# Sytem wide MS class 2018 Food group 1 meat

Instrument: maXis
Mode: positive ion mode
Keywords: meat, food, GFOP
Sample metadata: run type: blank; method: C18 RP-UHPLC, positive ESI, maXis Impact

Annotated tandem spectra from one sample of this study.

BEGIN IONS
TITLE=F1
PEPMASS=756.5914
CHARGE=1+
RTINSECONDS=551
146.982 4
184.074 100 C5H15NO4P+
185.076 5
570.523 12 C38H68NO2+
571.525 6
694.519 13 C40H73NO6P+ (C3H10O lost)
695.516 9
753.587 10
754.586 5
756.590 6
END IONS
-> Tentative composition C43H83NO7P+.

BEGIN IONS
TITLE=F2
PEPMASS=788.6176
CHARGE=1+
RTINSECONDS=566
125.001 4
146.982 12
184.073 100 C5H15NO4P+
185.077 9
731.502 13
732.506 4
788.617 8 C44H87NO8P+ (precursor)
END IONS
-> C44H87NO8P+; most likely C44H86NO8P as [M+H]+. No structure assigned. Class: Glycerophospholipids. Confidence 0.99.

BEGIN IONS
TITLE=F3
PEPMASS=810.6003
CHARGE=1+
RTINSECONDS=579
146.984 9 C4H4O4P+
184.074 100 C5H15NO4P+
221.072 4
235.084 60 C12H13NO4+•
236.088 11
605.557 4
627.523 4
694.523 4
751.518 4
752.530 4
810.597 18 C46H85NO8P+ (precursor)
END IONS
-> Lipid PC 38:4 (C46H84NO8P, [M+H]+); chains and positions are not fixed. Confidence 0.91.

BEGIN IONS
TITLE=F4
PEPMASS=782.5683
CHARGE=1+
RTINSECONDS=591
86.097 11 C5H12N+
146.981 59
184.074 100
185.077 6
467.257 7
577.527 25
578.522 14
599.503 39
600.503 17
720.509 7
723.489 39
724.502 22
779.572 15
782.571 82 C42H82NNaO8P+ (precursor)
END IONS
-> Ion formula C42H82NNaO8P+; adduct and structure open. Confidence 0.97.

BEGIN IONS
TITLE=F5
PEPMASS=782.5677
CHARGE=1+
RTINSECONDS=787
86.095 7
146.982 66 C2H5NaO4P+
184.073 100
185.079 8
577.519 25
578.523 10
599.508 30
600.504 13
720.504 11
721.503 8
723.494 26 C39H73NaO8P+ (C3H9N lost)
724.491 15 C38H72NNaO8P+ (C4H10 lost)
779.573 16
782.567 62 C42H82NNaO8P+ (precursor)
END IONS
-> Ion formula C42H82NNaO8P+; adduct and structure open. Class: Glycerophospholipids. Confidence 1.00.
